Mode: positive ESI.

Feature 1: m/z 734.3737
479.2155;26% [C22H31N4O8+],227.1030;59% [C10H15N2O4+],199.1078;38% [C9H15N2O3+]
185.1289;20% [C9H17N2O2+],136.0759;24% [C8H10NO+],129.1026;18%
102.0552;18% [C4H8NO2+],86.0966;69% [C5H12N+],72.0811;20% [C4H10N+]
70.0656;100% [C4H8N+]
Ion C34H52N7O11+, likely [M+H]+ of C34H51N7O11; structure open. Observed at 2.6 min.

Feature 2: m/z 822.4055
544.2767;13%,279.1341;32% [C14H19N2O4+],268.1658;26% [C13H22N3O3+]
249.1238;12% [C13H17N2O3+],169.0975;70% [C8H13N2O2+],141.1025;24% [C7H13N2O+]
120.0809;14% [C8H10N+],86.0966;19% [C5H12N+],72.0811;13% [C4H10N+]
70.0655;100% [C4H8N+]
Ion C41H56N7O11+, likely [M+H]+ of C41H55N7O11; structure open. Observed at 3.2 min.

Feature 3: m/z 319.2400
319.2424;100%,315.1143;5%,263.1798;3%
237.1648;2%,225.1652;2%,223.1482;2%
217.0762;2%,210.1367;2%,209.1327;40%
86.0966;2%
Unknown. Observed at 4.1 min.

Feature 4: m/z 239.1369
239.1372;100% [C10H20N2NaO3+ (precursor)],136.0759;40% [C8H10NO+],129.1021;5%
110.0716;9%,110.0641;4%,86.0968;25% [C5H12N+]
84.0811;7% [C5H10N+],84.0446;7% [C4H6NO+],70.0656;11% [C4H8N+]
54.9230;4%
Ion C10H20N2NaO3+, likely [M+Na]+ of C10H20N2O3; structure open. Another ion of the same compound would help confirm this. Observed at 1.8 min.

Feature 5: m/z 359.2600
359.2590;13% [C23H35O3+ (precursor)],342.2520;13%,341.2484;100% [C23H33O2+ (H2O lost)]
323.2390;13%,281.2263;7%,199.1488;6% [C15H19+]
159.1168;7% [C12H15+],107.0858;7% [C8H11+],95.0856;11% [C7H11+]
85.0286;10%
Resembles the [M+H-H2O]+ spectrum of 12-Ketolithocholic acid (CC(CCC(=O)O)C1CCC2C3CCC4CC(O)CCC4(C)C3CC(=O)C12C, m/z 373.2737); the precursor differs by -CH2. 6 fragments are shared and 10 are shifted. That gives C23H35O3+. The scaffold is a hypothesis. Observed at 4.5 min.

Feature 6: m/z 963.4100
332.1257;15%,283.1432;31% [C15H17N5O+•],207.1132;19% [C11H15N2O2+]
136.0762;100% [C8H10NO+],129.1021;13%,120.0810;92% [C8H10N+]
110.0715;18% [C5H8N3+],86.0967;70% [C5H12N+],72.0811;17% [C4H10N+]
70.0656;47% [C4H8N+]
Ion C46H59N8O15+, likely [M+H]+ of C46H58N8O15; structure open. Observed at 3.6 min.

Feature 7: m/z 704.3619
276.1347;28% [C14H18N3O3+],229.1553;38% [C11H21N2O3+],201.0871;32% [C8H13N2O4+]
129.1025;22%,120.0810;82% [C8H10N+],86.0966;100% [C5H12N+]
84.0810;24% [C5H10N+],84.0446;26% [C4H6NO+],72.0812;31% [C4H10N+]
70.0656;99% [C4H8N+]
Ion C33H50N7O10+, likely [M+H]+ of C33H49N7O10; structure open. Observed at 3.0 min.

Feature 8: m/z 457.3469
457.3482;77% [C25H49N2O3S+ (precursor)],354.3388;12%,298.2558;100% [C18H36NS+]
252.8770;23%,240.2691;26% [C16H34N+],184.8898;26%
172.0801;12% [C8H14NOS+],140.1078;20% [C8H14NO+],116.0531;22% [C5H10NS+]
86.0968;47% [C5H12N+]
Ion C25H49N2O3S+, likely [M+H]+ of C25H48N2O3S; structure open. Observed at 8.6 min.

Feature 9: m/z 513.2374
295.1653;19% [C15H23N2O4+],223.1083;14% [C11H15N2O3+],187.1080;8% [C8H15N2O3+]
146.0635;8% [C6H12NOS+],136.0759;100% [C8H10NO+],110.0715;23% [C5H8N3+]
104.0530;14% [C4H10NS+],86.0966;38% [C5H12N+],72.0811;17% [C4H10N+]
70.0655;43% [C4H8N+]
Ion C23H37N4O7S+, likely [M+H]+ of C23H36N4O7S; structure open. Observed at 2.8 min.

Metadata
Source: Mus musculus
Mass spectrometer: Q Exactive
Run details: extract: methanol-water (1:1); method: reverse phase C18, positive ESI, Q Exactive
Project: ABX 3D Mouse Plates 1-16
MassIVE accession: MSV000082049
